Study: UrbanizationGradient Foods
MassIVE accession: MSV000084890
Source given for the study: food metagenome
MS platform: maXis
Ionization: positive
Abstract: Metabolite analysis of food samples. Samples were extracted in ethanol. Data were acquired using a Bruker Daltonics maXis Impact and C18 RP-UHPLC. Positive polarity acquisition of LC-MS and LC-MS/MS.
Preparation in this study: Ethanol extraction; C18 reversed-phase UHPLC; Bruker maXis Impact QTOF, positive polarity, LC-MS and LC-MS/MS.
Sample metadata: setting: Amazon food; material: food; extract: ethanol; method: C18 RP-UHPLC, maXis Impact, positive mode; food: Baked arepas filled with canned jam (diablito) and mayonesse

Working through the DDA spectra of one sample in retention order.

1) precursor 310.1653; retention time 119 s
{93.0694, 6}
{147.0427, 8}
{175.0402, 28}
{176.0451, 5}
{207.0648, 22} = C11H11O4+ (*C(=O)C=Cc1cc(OC)c(O)c(OC)c1)
{251.0912, 100} = C13H15O5+ (*CCOC(=O)C=Cc1cc(OC)c(O)c(OC)c1)
{252.0927, 9}
{253.1000, 6}
ID: [M]+, C16H24NO5, C(C[N+](C)(C)C)OC(=O)C=Cc1cc(OC)c(O)c(OC)c1, Sinapine [level 2] Isomers are not excluded. Class: Phenylpropanoids and polyketides / Cinnamic acids and derivatives.

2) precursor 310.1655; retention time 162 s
{119.0492, 4} = C8H7O+
{147.0429, 9}
{175.0378, 16}
{176.0432, 5}
{190.0676, 4}
{207.0645, 18} = C11H11O4+ (*C(=O)C=Cc1cc(OC)c(O)c(OC)c1)
{208.0659, 5}
{236.0677, 4}
{251.0918, 100} = C13H15O5+ (*CCOC(=O)C=Cc1cc(OC)c(O)c(OC)c1)
{252.0957, 15}
ID: [M]+, C16H24NO5, COc1cc(C=CC(=O)OCC[N+](C)(C)C)cc(OC)c1O, Sinapine [level 2]. (Cinnamic acids and derivatives)

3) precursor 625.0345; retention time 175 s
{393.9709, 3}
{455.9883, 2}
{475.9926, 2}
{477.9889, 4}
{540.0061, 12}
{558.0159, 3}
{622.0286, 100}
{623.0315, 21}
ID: Unassigned.

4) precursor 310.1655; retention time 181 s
{119.0485, 7} = C8H7O+
{121.0639, 2}
{147.0426, 9}
{151.0398, 3} = C8H7O3+
{175.0385, 30}
{176.0422, 2}
{207.0641, 26} = C11H11O4+ (*C(=O)C=Cc1cc(OC)c(O)c(OC)c1)
{208.0687, 4}
{251.0912, 100} = C13H15O5+ (*CCOC(=O)C=Cc1cc(OC)c(O)c(OC)c1)
{252.0944, 11}
ID: [M]+ of Sinapine (C16H24NO5); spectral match. C(=CC(=O)OCC[N+](C)(C)C)c1cc(OC)c(O)c(OC)c1. (Phenylpropanoids and polyketides / Cinnamic acids and derivatives)

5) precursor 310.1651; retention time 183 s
{119.0483, 8} = C8H7O+
{147.0434, 12} = C9H7O2+ coumaroyl acylium
{151.0370, 3}
{175.0388, 31}
{181.0497, 3}
{207.0640, 27}
{208.0714, 4}
{236.0673, 4}
{251.0916, 100} = C13H15O5+ (*CCOC(=O)C=Cc1cc(OC)c(O)c(OC)c1)
{252.0941, 15}
ID: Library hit: Sinapine; C16H24NO5; [M]+; COc1cc(C=CC(=O)OCC[N+](C)(C)C)cc(OC)c1O. No standard was run, so an isomer is possible.

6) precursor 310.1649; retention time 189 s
{119.0490, 8} = C8H7O+
{147.0441, 12} = C9H7O2+ coumaroyl acylium
{164.0468, 2}
{175.0388, 33}
{176.0437, 3}
{207.0650, 29} = C11H11O4+ (*C(=O)C=Cc1cc(OC)c(O)c(OC)c1)
{236.0699, 3}
{251.0910, 100} = C13H15O5+ (*CCOC(=O)C=Cc1cc(OC)c(O)c(OC)c1)
{252.0945, 14}
ID: Sinapine, C16H24NO5, [M]+, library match (level 2). SMILES COc1cc(C=CC(=O)OCC[N+](C)(C)C)cc(OC)c1O Stereochemistry is not determined.

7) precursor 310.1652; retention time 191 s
{119.0492, 5} = C8H7O+
{147.0441, 13} = C9H7O2+ coumaroyl acylium
{164.0469, 3}
{175.0386, 34}
{176.0417, 3}
{207.0653, 25} = C11H11O4+ (*C(=O)C=Cc1cc(OC)c(O)c(OC)c1)
{208.0698, 3}
{236.0692, 3}
{251.0911, 100} = C13H15O5+ (*CCOC(=O)C=Cc1cc(OC)c(O)c(OC)c1)
{252.0952, 14}
ID: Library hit: Sinapine; C16H24NO5; [M]+; COc1cc(C=CC(=O)OCC[N+](C)(C)C)cc(OC)c1O.

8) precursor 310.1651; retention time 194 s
{119.0490, 7} = C8H7O+
{147.0441, 12} = C9H7O2+ coumaroyl acylium
{164.0465, 2}
{175.0390, 33}
{176.0427, 4}
{207.0652, 27} = C11H11O4+ (*C(=O)C=Cc1cc(OC)c(O)c(OC)c1)
{208.0685, 3}
{236.0683, 3}
{251.0913, 100} = C13H15O5+ (*CCOC(=O)C=Cc1cc(OC)c(O)c(OC)c1)
{252.0950, 14}
ID: Putatively Sinapine (C16H24NO5, [M]+): C[N+](C)(C)CCOC(=O)C=Cc1cc(OC)c(O)c(OC)c1 Isomers are not excluded.

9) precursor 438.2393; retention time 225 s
{123.0787, 9}
{147.0435, 100} = C9H7O2+
{201.0547, 16}
{204.1017, 53} = C12H14NO2+
{205.1049, 15}
{221.1273, 9} = C12H17N2O2+
{237.1130, 7}
{275.1761, 15} = C16H23N2O2+
{292.2016, 30} = C16H26N3O2+
{323.1008, 14}
ID: Level 3: C25H31N3O4 | [M+H]+ | Dicoumaroyl Spermidine or isomer | O=C(C=Cc1ccc(O)cc1)NCCCCNCCCNC(=O)C=Cc1ccc(O)cc1. (Benzene and substituted derivatives)

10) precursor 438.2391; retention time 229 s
{119.0488, 9} = C8H7O+ (*C=Cc1ccc(O)cc1)
{147.0439, 100} = C9H7O2+ coumaroyl acylium
{148.0463, 10}
{204.1018, 70} = C12H14NO2+ (*CCCNC(=O)C=Cc1ccc(O)cc1)
{205.1045, 12}
{221.1279, 8} = C12H17N2O2+ (*NCCCNC(=O)C=Cc1ccc(O)cc1)
{275.1750, 23} = C16H23N2O2+
{292.2019, 52} = C16H26N3O2+
{293.2047, 9}
{438.2380, 13} = precursor
ID: [M+H]+, C25H31N3O4, O=C(C=Cc1ccc(O)cc1)NCCCCNCCCNC(=O)C=Cc1ccc(O)cc1, Dicoumaroyl Spermidine [level 2] Regioisomers cannot be ruled out by MS2. Class: Benzenoids / Benzene and substituted derivatives.

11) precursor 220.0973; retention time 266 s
{118.0642, 2}
{128.0494, 32} = C9H6N+ (loss of C3H8O3)
{129.0515, 4}
{132.0452, 7} = C8H6NO+ (loss of C4H8O2)
{146.0596, 100} = C9H8NO+ (loss of C3H6O2)
{147.0631, 13}
{177.0480, 3}
ID: The ion is C12H14NO3+. Estimated probability 0.95.

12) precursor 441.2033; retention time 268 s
{117.0334, 3} = C8H5O+
{145.0278, 37} = C9H5O2+
{146.0310, 4}
{149.0585, 3}
{177.0543, 100} = C10H9O3+ feruloyl acylium
{178.0586, 13}
{248.1300, 2}
{265.1545, 10} = C14H21N2O3+ (*NCCCCNC(=O)C=Cc1ccc(O)c(OC)c1)
ID: Diferuloyl putrescine, C24H28N2O6, [M+H]+, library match (level 2). SMILES Oc1ccc(C=CC(=O)NCCCCNC(=O)C=Cc2ccc(O)c(OC)c2)cc1OC. Belongs to Phenols.

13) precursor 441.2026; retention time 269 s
{117.0331, 4} = C8H5O+
{145.0279, 35} = C9H5O2+
{146.0321, 4}
{149.0603, 5} = C9H9O2+ (*C=Cc1ccc(O)c(OC)c1)
{177.0543, 100} = C10H9O3+ feruloyl acylium
{178.0584, 11}
{248.1273, 4} = C14H18NO3+ (*CCCCNC(=O)C=Cc1ccc(O)c(OC)c1)
{265.1541, 11} = C14H21N2O3+ (*NCCCCNC(=O)C=Cc1ccc(O)c(OC)c1)
ID: C24H28N2O6, seen as [M+H]+. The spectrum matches Diferuloyl putrescine, COc1cc(C=CC(=O)NCCCCNC(=O)C=Cc2ccc(O)c(OC)c2)ccc1O (MSI level 2). Stereochemistry is not determined. Class: Benzenoids / Phenols.

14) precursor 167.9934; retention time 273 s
{84.9592, 6}
{108.0029, 19} = C6H4S+•
{109.0109, 18} = C6H5S+ (loss of CHNS)
{122.0057, 8}
{124.0214, 24} = C6H6NS+ (loss of CS)
{135.0130, 100} = C7H5NS+•
{136.0208, 32} = C7H6NS+ (loss of S)
{137.0120, 5}
{165.9777, 7}
{167.9935, 85} = precursor
ID: C7H5NS2, [M+H]+: 2-Mercaptobenzothiazole or an isomer (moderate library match). S=c1[nH]c2ccccc2s1

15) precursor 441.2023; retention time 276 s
{117.0334, 5} = C8H5O+
{145.0282, 37} = C9H5O2+
{146.0320, 4}
{149.0594, 4} = C9H9O2+ (*C=Cc1ccc(O)c(OC)c1)
{177.0546, 100} = C10H9O3+ feruloyl acylium
{178.0578, 12}
{248.1283, 2} = C14H18NO3+ (*CCCCNC(=O)C=Cc1ccc(O)c(OC)c1)
{265.1549, 9} = C14H21N2O3+ (*NCCCCNC(=O)C=Cc1ccc(O)c(OC)c1)
ID: C24H28N2O6, seen as [M+H]+. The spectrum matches Diferuloyl putrescine, COc1cc(C=CC(=O)NCCCCNC(=O)C=Cc2ccc(O)c(OC)c2)ccc1O (MSI level 2). Regioisomers cannot be ruled out by MS2. Belongs to Benzenoids > Phenols.

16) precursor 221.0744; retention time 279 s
{109.0108, 10} = C6H5S+
{117.0578, 4}
{136.0219, 22} = C7H6NS+ (*c1nc2ccccc2s1)
{150.0366, 33} = C8H8NS+ (loss of C3H5NO)
{151.0385, 4}
{175.0328, 4} = C9H7N2S+ (loss of C2H6O)
{177.0477, 73} = C9H9N2S+ (loss of C2H4O)
{178.0510, 9}
{179.0463, 3}
{221.0739, 100} = precursor
ID: Level 2: 2-(4-Morpholinyl)benzothiazole | C11H12N2OS | [M+H]+ | c1ccc2sc(N3CCOCC3)nc2c1 No standard was run, so an isomer is possible. Belongs to Organoheterocyclic compounds > Benzothiazoles.

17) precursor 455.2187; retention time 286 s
{117.0320, 5}
{145.0284, 26} = C9H5O2+
{146.0311, 4}
{149.0595, 2} = C9H9O2+
{177.0547, 100} = C10H9O3+
{178.0582, 11}
{279.1687, 8}
{280.1732, 2}
ID: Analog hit: Diferuloyl putrescine | COc1cc(C=CC(=O)NCCCCNC(=O)C=Cc2ccc(O)c(OC)c2)ccc1O | [M+H]+ | delta +14.0157 | +CH2. 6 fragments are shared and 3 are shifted. Formula C25H30N2O6, [M+H]+. Suggests one more CH2 (methylated form or homolog). The link is tentative.

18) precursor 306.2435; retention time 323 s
{113.0594, 5} = C6H9O2+
{121.1016, 4}
{139.0036, 4}
{148.0870, 29}
{149.0967, 15} = C10H13O+
{150.1006, 4}
{203.0315, 4}
{219.1736, 100} = C15H23O+ (loss of C4H9NO)
{220.1778, 22}
{306.2403, 5} = precursor
ID: The ion is C19H32NO2+. Class: Benzene and substituted derivatives. Estimated probability 1.00.

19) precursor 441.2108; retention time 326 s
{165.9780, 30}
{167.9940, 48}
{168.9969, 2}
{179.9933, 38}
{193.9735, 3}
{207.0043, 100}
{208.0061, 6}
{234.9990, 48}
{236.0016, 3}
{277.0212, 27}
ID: Not annotated.

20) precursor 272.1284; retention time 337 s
{115.0540, 34} = C9H7+
{135.0436, 54} = C8H7O2+
{136.0471, 4}
{143.0490, 35} = C10H7O+
{159.0438, 11} = C10H7O2+
{171.0443, 36} = C11H7O2+
{173.0590, 9} = C11H9O2+ (*C=CC=Cc1ccc2c(c1)OCO2)
{201.0545, 100} = C12H9O3+ (*C(=O)C=CC=Cc1ccc2c(c1)OCO2)
{202.0581, 10}
{272.1284, 10} = precursor
ID: Putatively Piperyline (C16H17NO3, [M+H]+): O=C(C=CC=Cc1ccc2c(c1)OCO2)N1CCCC1 A positional isomer or stereoisomer could give the same spectrum. Belongs to Organoheterocyclic compounds > Benzodioxoles.

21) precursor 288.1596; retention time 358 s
{86.0969, 4}
{123.0804, 2}
{135.0440, 100} = C8H7O2+ methylenedioxybenzyl or methoxybenzoyl
{136.0478, 5}
{138.0913, 26} = C8H12NO+ (*C=CC(=O)N1CCCCC1)
{139.0944, 4}
{152.1065, 2} = C9H14NO+ (*CC=CC(=O)N1CCCCC1)
{153.1138, 4}
{288.1611, 30} = precursor
ID: Neutral formula C17H21NO3 ([M+H]+); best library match Piperanine, SMILES O=C(C=CCCc1ccc2c(c1)OCO2)N1CCCCC1. Belongs to Organoheterocyclic compounds > Benzodioxoles.

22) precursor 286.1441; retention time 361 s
{115.0543, 21} = C9H7+
{135.0440, 33} = C8H7O2+
{143.0492, 25} = C10H7O+
{151.0990, 4}
{159.0441, 6} = C10H7O2+
{171.0443, 23} = C11H7O2+
{173.0597, 9} = C11H9O2+ (*C=CC=Cc1ccc2c(c1)OCO2)
{201.0548, 100} = C12H9O3+ (*C(=O)C=CC=Cc1ccc2c(c1)OCO2)
{202.0583, 13}
{286.1442, 11} = precursor
ID: Piperine, C17H19NO3, [M+H]+, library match (level 2). SMILES O=C(C=CC=Cc1ccc2c(c1)OCO2)N1CCCCC1 A positional isomer or stereoisomer could give the same spectrum.

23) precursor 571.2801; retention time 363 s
{135.0440, 3}
{201.0549, 30} = C12H9O3+
{202.0588, 4}
{286.1439, 100} = C17H20NO3+
{287.1468, 19}
{288.1489, 2}
ID: The ion is C34H39N2O6+. Class: Benzodioxoles. Estimated probability 1.00.

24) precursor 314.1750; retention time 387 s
{103.0540, 23} = C8H7+
{131.0491, 100} = C9H7O+
{132.0523, 9}
{135.0437, 5} = C8H7O2+
{138.0913, 19} = C8H12NO+
{161.0598, 33} = C10H9O2+
{187.0744, 3}
{201.0901, 3}
{229.0844, 3}
{314.1744, 11} = precursor
ID: The ion is C19H24NO3+. Estimated probability 1.00.

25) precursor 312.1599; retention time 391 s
{103.0538, 7} = C8H7+
{131.0489, 24} = C9H7O+
{141.0697, 66} = C11H9+
{142.0731, 8}
{161.0591, 7} = C10H9O2+
{169.0650, 100} = C12H9O+
{170.0684, 11}
{197.0599, 25} = C13H9O2+
{199.0753, 22} = C13H11O2+
{227.0701, 43} = C14H11O3+ (loss of C5H11N)
ID: The ion is C19H22NO3+. Estimated probability 1.00.

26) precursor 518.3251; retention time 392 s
{86.0959, 4}
{104.1072, 21} = C5H14NO+
{123.0415, 3}
{124.9993, 8} = C2H6O4P+
{184.0731, 100} = C5H15NO4P+
{185.0773, 7}
{500.3154, 5} = C26H47NO6P+ (loss of H2O)
{501.3134, 2}
{518.3246, 13} = precursor
ID: [M+H]+ of LPC 18:3, C26H48NO7P (rule-based lipid annotation). Double-bond position and branching are not determined.

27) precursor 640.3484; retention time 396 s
{122.0610, 9}
{140.0706, 12} = C7H10NO2+
{152.0708, 13} = C8H10NO2+
{188.0905, 46}
{206.1039, 8}
{220.0390, 10}
{337.2737, 100} = C21H37O3+
{338.2761, 25}
{538.2964, 14} = C21H49NO12P+
{556.3033, 40} = C28H47NO8P+ (loss of CH8O4)
ID: C29H55NO12P+; most likely C29H54NO12P as [M+H]+. No structure assigned. Class: Glycerophospholipids. Estimated probability 0.95.
Possible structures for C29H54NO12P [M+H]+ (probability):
CCCCCC=CCC=CCCCCCCCC(=O)OCC(O)COP(=O)(O)OCCNCC1(O)OCC(O)C(O)C1O: 0.44
CCCCCC=CCC=CCCCCCCCC(=O)OC(CO)COP(=O)(O)OCCNCC1(O)OCC(O)C(O)C1O: 0.27
Hexosyl LPE 18:2, CCCCCC=CCC=CCCCCCCCC(=O)OC(CO)COP(=O)(O)OCCNC1OC(CO)C(O)C(O)C1O: 0.06
not listed: 0.23

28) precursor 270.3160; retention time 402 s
{85.1009, 1} = C6H13+
{102.1272, 3} = C6H16N+
{121.1014, 1}
{123.0797, 1}
{184.2074, 2}
{186.2215, 28} = C12H28N+ (loss of C6H12)
{187.2255, 3}
{270.3157, 100} = precursor
ID: The ion is C18H40N+. Class: Organonitrogen compounds. Estimated probability 1.00.

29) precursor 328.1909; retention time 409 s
{100.0782, 4}
{103.0540, 25} = C8H7+
{104.0568, 7}
{109.1006, 4} = C8H13+
{111.0803, 5} = C7H11O+
{131.0495, 100} = C9H7O+
{132.0495, 7}
{135.0435, 7} = C8H7O2+
{152.1062, 6} = C9H14NO+
{161.0602, 23} = C10H9O2+
ID: The ion is C20H26NO3+. Class: Benzodioxoles. Estimated probability 1.00.

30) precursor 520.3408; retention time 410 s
{86.0967, 5} = C5H12N+
{104.1071, 25} = C5H14NO+
{124.9998, 7} = C2H6O4P+
{184.0735, 100} = C5H15NO4P+
{185.0771, 7}
{258.1106, 2}
{337.2744, 3}
{502.3302, 4}
{520.3403, 14} = precursor
ID: [M+H]+ of LPC 18:2, C26H50NO7P (rule-based lipid annotation). Double-bond position and branching are not determined.

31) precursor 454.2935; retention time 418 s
{95.0860, 6} = C7H11+
{137.0938, 3}
{193.0849, 4}
{209.0770, 4}
{239.2402, 3}
{267.1270, 4}
{282.2800, 18} = C18H36NO+
{283.2845, 4}
{313.2746, 100} = C19H37O3+
{314.2785, 22}
ID: Level 3: LPE 16:0 | C21H44NO7P | [M+H]+. Branching and the place of the chain on the backbone are not determined.

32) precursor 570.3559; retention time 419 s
{86.0964, 4}
{104.1066, 17} = C5H14NO+
{125.0007, 4} = C2H6O4P+
{184.0733, 100} = C5H15NO4P+
{185.0728, 3}
{192.1019, 4}
{387.2890, 3}
{486.1941, 3}
{552.3448, 5} = C30H51NO6P+ (loss of H2O)
{570.3565, 18} = precursor
ID: [M+H]+ of LPC 22:5, C30H52NO7P (rule-based lipid annotation).

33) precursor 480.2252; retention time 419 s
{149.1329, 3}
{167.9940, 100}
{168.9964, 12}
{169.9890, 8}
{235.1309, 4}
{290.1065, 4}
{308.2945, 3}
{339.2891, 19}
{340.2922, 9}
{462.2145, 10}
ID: Not annotated.

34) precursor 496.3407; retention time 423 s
{86.0967, 5} = C5H12N+
{104.1072, 24} = C5H14NO+
{125.0000, 7} = C2H6O4P+
{184.0734, 100} = C5H15NO4P+
{185.0764, 6}
{258.1101, 2}
{313.2740, 4} = C19H37O3+
{478.3299, 4}
{496.3411, 12} = precursor
ID: Level 3: LPC 16:0 | C24H50NO7P | [M+H]+. The spectrum gives chain length, not branching or attachment site.

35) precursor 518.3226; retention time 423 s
{86.0964, 3}
{104.1069, 22} = C5H14NO+
{124.9992, 6}
{146.9818, 7} = C2H5NaO4P+
{184.0732, 100}
{313.2743, 16} = C19H37O3+
{314.2772, 4}
{459.2481, 66} = C21H41NaO7P+ (loss of C3H9N)
{460.2513, 15}
{518.3212, 9} = precursor
ID: The ion is C24H50NNaO7P+. Estimated probability 1.00.

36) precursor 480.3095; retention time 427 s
{135.1171, 4}
{155.0114, 5}
{167.9941, 19}
{247.2438, 3}
{265.2510, 4}
{308.2966, 14}
{309.2966, 5}
{339.2902, 100} = C21H39O3+
{340.2939, 27}
{341.2961, 4}
ID: [M+H]+ of LPE 18:1, C23H46NO7P (rule-based lipid annotation). Double-bond position and branching are not determined.

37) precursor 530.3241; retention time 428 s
{93.0700, 13} = C7H9+
{95.0869, 13}
{107.0856, 16} = C8H11+
{119.0854, 13} = C9H11+
{123.0415, 17}
{197.0780, 14}
{255.1241, 13}
{283.1142, 12}
{389.3054, 100} = C25H41O3+
{390.3120, 28} = C21H45NO3P+
ID: [M+H]+ of LPE 22:4, C27H48NO7P (rule-based lipid annotation).

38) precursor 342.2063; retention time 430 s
{86.0967, 13} = C5H12N+
{112.0748, 12} = C6H10NO+
{123.0809, 8} = C8H11O+
{131.0492, 22} = C9H7O+
{135.0444, 100} = C8H7O2+
{140.1049, 8}
{161.0603, 15} = C10H9O2+
{199.1099, 12}
{229.1208, 9}
{342.2073, 40} = precursor
ID: The ion is C21H28NO3+. Class: Benzodioxoles. Estimated probability 1.00.
